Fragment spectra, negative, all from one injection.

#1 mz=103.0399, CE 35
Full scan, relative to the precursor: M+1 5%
59.0135[100] (C2H3O2- (C2H4O lost))
103.0399[17] (C4H7O3- (precursor))
57.0342[14] (C3H5O- (CH2O2 lost))
89.0211[8]
-> Ion formula C4H7O3-; adduct and structure open. tR 4.2 min.

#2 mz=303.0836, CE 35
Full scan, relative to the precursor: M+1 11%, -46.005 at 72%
257.0775[100] (C10H13N2O6- (CH2O2 lost))
125.0354[42] (C5H5N2O2-)
101.9407[41]
145.9307[38]
124.0401[29] (C6H6NO2-)
167.0463[14] (C7H7N2O3-)
196.1259[9]
78.0554[8] (C2H8NO2-)
-> Ion formula C11H15N2O8-; adduct and structure open. Likely class: Pyrimidine nucleosides. tR 4.3 min.

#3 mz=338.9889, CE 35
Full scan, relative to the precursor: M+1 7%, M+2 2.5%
96.9693[100] (H2O4P-)
78.9588[42] (O3P-)
338.9883[7] (C6H13O12P2- (precursor))
241.0117[7] (C6H10O8P- (H3PO4 lost))
158.9251[5]
176.9357[4]
138.9798[3]
150.9799[3]
-> Likely formula C6H14O12P2 ([M-H]-, ion C6H13O12P2-). tR 4.1 min.
Chance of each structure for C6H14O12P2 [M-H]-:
  Fosfructose, O=P(O)(O)OCC1OC(O)(COP(=O)(O)O)C(O)C1O 0.30
  1,6-di-O-phosphono-fructose, O=C(COP(=O)(O)O)C(O)C(O)C(O)COP(=O)(O)O 0.14
  Fructose 2,6-bisphosphate, O=P(O)(O)OCC1OC(CO)(OP(=O)(O)O)C(O)C1O 0.13
  none of these 0.43

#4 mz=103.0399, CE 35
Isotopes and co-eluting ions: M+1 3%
59.0136[100] (C2H3O2- (C2H4O lost))
103.0399[21] (C4H7O3- (precursor))
57.0342[15] (C3H5O- (CH2O2 lost))
66.9268[7]
57.0598[6]
-> Ion formula C4H7O3-; adduct and structure open. tR 4.1 min.

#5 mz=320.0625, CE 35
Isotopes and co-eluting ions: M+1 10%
110.0244[100] (C5H4NO2-)
61.9880[26]
128.0350[23] (C5H6NO3-)
240.0511[20] (C10H10NO6- (CH4O4 lost))
111.0085[10] (C5H3O3-)
86.0245[6] (C3H4NO2-)
78.9588[4]
196.0613[3]
172.0615[3]
284.0413[2]
146.0459[2]
302.0519[1]
216.0514[1]
102.0557[1]
84.0453[1]
206.8561[1]
-> Ion formula C11H14NO10-; adduct and structure open. tR 4.3 min.

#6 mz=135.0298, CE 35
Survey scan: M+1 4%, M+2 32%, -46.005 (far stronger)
89.0241[100] (C3H5O3- (CH2O2 lost))
75.0084[12] (C2H3O3- (C2H4O2 lost))
135.0300[5] (C4H7O5- (precursor))
92.0252[4]
61.9280[3]
58.9392[2]
-> Ion formula C4H7O5-; adduct and structure open. May be an in-source fragment. tR 4.1 min.

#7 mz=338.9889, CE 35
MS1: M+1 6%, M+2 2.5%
96.9693[100] (H2O4P-)
78.9587[41] (O3P-)
338.9882[9] (C6H13O12P2- (precursor))
241.0118[9] (C6H10O8P- (H3PO4 lost))
158.9251[4]
176.9356[4]
138.9798[3]
150.9799[2]
168.9902[1]
87.0449[1]
-> Likely formula C6H14O12P2 ([M-H]-, ion C6H13O12P2-). tR 4.3 min.
Chance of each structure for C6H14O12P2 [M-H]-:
  Fosfructose, O=P(O)(O)OCC1OC(O)(COP(=O)(O)O)C(O)C1O 0.30
  1,6-di-O-phosphono-fructose, O=C(COP(=O)(O)O)C(O)C(O)C(O)COP(=O)(O)O 0.14
  Fructose 2,6-bisphosphate, O=P(O)(O)OCC1OC(CO)(OP(=O)(O)O)C(O)C1O 0.13
  none of these 0.43

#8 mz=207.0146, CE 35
135.0296[100] (C4H7O5- (C2O3 lost))
75.0085[90] (C2H3O3-)
144.0452[79]
146.0609[24]
73.0292[21] (C3H5O2-)
59.0135[19] (C2H3O2-)
190.0507[15]
161.0452[14]
118.0657[13]
162.9825[13]
128.0503[12]
118.9929[9]
72.0088[8]
101.9407[8]
89.0241[7] (C3H5O3-)
131.0376[7]
71.0136[6] (C3H3O2-)
92.0501[6]
73.9458[4]
117.9356[4]
172.0400[4]
78.9590[4]
72.9928[3]
145.9307[3]
158.1075[3]
101.0243[3]
160.1079[3]
58.0826[3]
-> Likely formula C6H8O8 ([M-H]-, ion C6H7O8-). tR 4.1 min.
Chance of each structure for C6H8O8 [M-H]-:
  3,4-dihydroxy-2-oxalooxybutanoic acid, O=C(O)C(=O)OC(C(=O)O)C(O)CO 0.35
  none of these 0.65

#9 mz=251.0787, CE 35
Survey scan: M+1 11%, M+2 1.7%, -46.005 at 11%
135.0309[100] (C5H3N4O- from *n1cnc2c(=O)[nH]cnc21)
251.0784[25] (C10H11N4O4- (precursor))
161.0465[11] (C7H5N4O- (C3H6O3 lost))
92.0252[6] (C4H2N3-)
108.0200[2] (C4H2N3O-)
118.0410[2] (C6H4N3-)
126.0307[2] (C4H4N3O2-)
117.9525[2]
163.0494[2]
85.9463[2]
204.1338[1]
76.9039[1]
-> Putatively Deoxyinosine (C10H12N4O4, [M-H]-): O=c1[nH]cnc2c1ncn2C1CC(O)C(CO)O1 Isomers are not excluded. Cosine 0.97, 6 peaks. tR 4.2 min.

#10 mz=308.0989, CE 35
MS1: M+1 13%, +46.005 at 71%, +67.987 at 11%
87.0085[100] (C3H3O3-)
98.0609[14] (C5H8NO-)
114.0559[10] (C5H8NO2-)
165.0663[9]
149.9853[9]
149.9931[7]
149.9766[6]
193.0978[6]
149.9685[6] (C2NO7-)
150.0010[6]
150.0081[5]
170.0462[4] (C7H8NO4-)
149.9614[4]
150.0606[4]
110.0117[4]
90.9282[4]
-> Ion formula C11H18NO9-; adduct and structure open. Likely class: Organooxygen compounds. tR 4.2 min.

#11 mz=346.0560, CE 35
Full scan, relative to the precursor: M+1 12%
211.0010[100] (C5H8O7P- from *C1OC(CO)C(OP(=O)(O)O)C1O)
78.9587[62] (O3P- metaphosphate)
134.0468[39] (C5H4N5- deprotonated adenine)
96.9693[14] (H2O4P- dihydrogen phosphate)
346.0560[9] (C10H13N5O7P- (precursor))
256.0937[6]
120.9690[4] (C2H2O4P-)
151.0253[4]
328.0670[4]
186.0604[4]
182.0868[4]
88.0400[3]
321.0378[3]
259.2001[3]
-> 3'-AMP, C10H14N5O7P, [M-H]-, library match (level 2). SMILES O1C(CO)C(OP(=O)(O)O)C(O)C1n1cnc2c(N)ncnc21. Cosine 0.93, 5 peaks. tR 4.1 min.

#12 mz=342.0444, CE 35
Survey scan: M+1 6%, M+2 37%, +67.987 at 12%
166.0483[100] (C6H9NNaO3-)
194.0431[76] (C7H9NNaO4-)
238.0334[69] (C8H9NNaO6-)
342.0441[32] (C11H13NNaO10- (precursor))
168.0274[27] (C5H7NNaO4-)
111.0086[19] (C5H3O3-)
96.9694[15]
121.9669[9]
101.8914[9]
-> Likely formula C11H15NO10 ([M+Na-2H]-, ion C11H13NNaO10-). Another ion of the same compound would help confirm this. tR 4.2 min.

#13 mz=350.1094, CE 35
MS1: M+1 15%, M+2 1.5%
87.0084[100] (C3H3O3-)
98.0608[17] (C5H8NO-)
170.0456[14] (C7H8NO4-)
73.0292[2]
100.0403[2]
126.0556[2]
283.0685[2]
268.1696[1]
151.0260[1]
-> Likely formula C13H21NO10 ([M-H]-, ion C13H20NO10-). tR 4.2 min.
Chance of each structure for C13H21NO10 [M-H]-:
  N-Acetyl-9-O-acetylneuraminic acid, CC(=O)NC1C(O)CC(O)(C(=O)O)OC1C(O)C(O)COC(C)=O 0.47
  7-O-Acetyl-N-acetylneuraminic acid, CC(=O)NC1C(O)CC(O)(C(=O)O)OC1C(OC(C)=O)C(O)CO 0.10
  CC(=O)NC(C(O)CC(=O)C(=O)O)C(O)C(O)C(O)COC(C)=O 0.05
  CC(=O)NC1C(O)CC(O)(C(=O)O)OC1C(O)C(CO)OC(C)=O 0.04
  CC(=O)NC1C(OC(C)=O)CC(O)(C(=O)O)OC1C(O)C(O)CO 0.03
  none of these 0.31

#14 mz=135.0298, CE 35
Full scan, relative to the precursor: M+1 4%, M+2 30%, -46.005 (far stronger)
89.0241[100] (C3H5O3- (CH2O2 lost))
75.0085[8] (C2H3O3- (C2H4O2 lost))
135.0305[6] (C4H7O5- (precursor))
92.0251[3]
99.9257[3]
71.0135[2]
-> Ion formula C4H7O5-; adduct and structure open. May be an in-source fragment. tR 4.3 min.

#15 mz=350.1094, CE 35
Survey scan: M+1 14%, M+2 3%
87.0085[100] (C3H3O3-)
98.0608[14] (C5H8NO-)
170.0456[12] (C7H8NO4-)
151.0259[2]
100.0402[2]
71.0499[2]
150.0412[2]
282.0847[2]
126.0553[2]
279.1977[2]
339.3123[1]
101.9597[1]
86.1075[1]
-> Likely formula C13H21NO10 ([M-H]-, ion C13H20NO10-). tR 4.3 min.
Chance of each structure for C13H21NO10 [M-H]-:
  N-Acetyl-9-O-acetylneuraminic acid, CC(=O)NC1C(O)CC(O)(C(=O)O)OC1C(O)C(O)COC(C)=O 0.47
  7-O-Acetyl-N-acetylneuraminic acid, CC(=O)NC1C(O)CC(O)(C(=O)O)OC1C(OC(C)=O)C(O)CO 0.10
  CC(=O)NC(C(O)CC(=O)C(=O)O)C(O)C(O)C(O)COC(C)=O 0.05
  CC(=O)NC1C(O)CC(O)(C(=O)O)OC1C(O)C(CO)OC(C)=O 0.04
  CC(=O)NC1C(OC(C)=O)CC(O)(C(=O)O)OC1C(O)C(O)CO 0.03
  none of these 0.31

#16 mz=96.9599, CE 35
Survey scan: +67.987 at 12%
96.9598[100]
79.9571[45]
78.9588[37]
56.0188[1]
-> Ion formula HO4S-; adduct and structure open. May be an in-source fragment. tR 4.2 min.

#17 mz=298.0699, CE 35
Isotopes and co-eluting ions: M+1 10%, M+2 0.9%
78.9587[100] (O3P-)
96.9693[40] (H2O4P-)
298.0694[24] (C9H17NO8P- (precursor))
149.0999[2]
138.9017[1]
88.0139[1]
104.0025[1]
-> Ion formula C9H17NO8P-; adduct and structure open. tR 4.2 min.

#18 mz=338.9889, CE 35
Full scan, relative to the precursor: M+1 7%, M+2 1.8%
96.9693[100] (H2O4P-)
78.9587[45] (O3P-)
338.9883[9] (C6H13O12P2- (precursor))
241.0119[8] (C6H10O8P- (H3PO4 lost))
158.9251[4]
176.9357[4]
138.9800[3]
150.9800[3]
168.9905[1]
223.0004[1]
-> Likely formula C6H14O12P2 ([M-H]-, ion C6H13O12P2-). tR 4.2 min.
Chance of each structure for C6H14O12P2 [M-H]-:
  Fosfructose, O=P(O)(O)OCC1OC(O)(COP(=O)(O)O)C(O)C1O 0.30
  1,6-di-O-phosphono-fructose, O=C(COP(=O)(O)O)C(O)C(O)C(O)COP(=O)(O)O 0.14
  Fructose 2,6-bisphosphate, O=P(O)(O)OCC1OC(CO)(OP(=O)(O)O)C(O)C1O 0.13
  none of these 0.43

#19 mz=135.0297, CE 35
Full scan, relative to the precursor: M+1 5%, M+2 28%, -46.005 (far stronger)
89.0241[100] (C3H5O3- (CH2O2 lost))
75.0084[11] (C2H3O3- (C2H4O2 lost))
135.0300[4] (C4H7O5- (precursor))
92.0251[3]
99.9256[3]
59.0136[2]
116.8362[2]
104.8536[2]
53.0833[2]
-> Ion formula C4H7O5-; adduct and structure open. tR 4.2 min.

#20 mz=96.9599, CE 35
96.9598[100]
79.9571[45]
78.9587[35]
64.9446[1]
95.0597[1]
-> Ion formula HO4S-; adduct and structure open. May be an in-source fragment. tR 4.1 min.

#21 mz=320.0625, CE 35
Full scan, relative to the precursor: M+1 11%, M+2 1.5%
110.0244[100] (C5H4NO2-)
61.9881[32]
128.0350[25] (C5H6NO3-)
240.0511[22] (C10H10NO6- (CH4O4 lost))
111.0084[10] (C5H3O3-)
86.0244[6] (C3H4NO2-)
196.0611[3]
172.0610[3]
78.9588[2]
284.0409[2]
216.0509[2]
302.0521[2]
146.0457[1]
102.0556[1]
85.0293[1]
-> Ion formula C11H14NO10-; adduct and structure open. Likely class: Carboxylic acids and derivatives. tR 4.2 min.

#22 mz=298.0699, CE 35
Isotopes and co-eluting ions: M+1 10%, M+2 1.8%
78.9587[100] (O3P-)
96.9693[40] (H2O4P-)
298.0692[22] (C9H17NO8P- (precursor))
135.0308[2]
275.9559[2]
135.9797[2]
108.9784[2]
260.8377[2]
129.9820[1]
153.9859[1]
-> Ion formula C9H17NO8P-; adduct and structure open. tR 4.1 min.

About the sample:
Species: Homo sapiens
Instrument: Thermo Fusion Tribrid Orbitrap
Run details: treatment: before FMT-AID; clinical group: ulcerative colitis; material: colon biopsy; sample source: Biopsy; factor: Pre-FMT; chromatography: Reversed phase; ACQUITY UPLC CSH C18 (100 x 1 mm, 1.7 um)
Title: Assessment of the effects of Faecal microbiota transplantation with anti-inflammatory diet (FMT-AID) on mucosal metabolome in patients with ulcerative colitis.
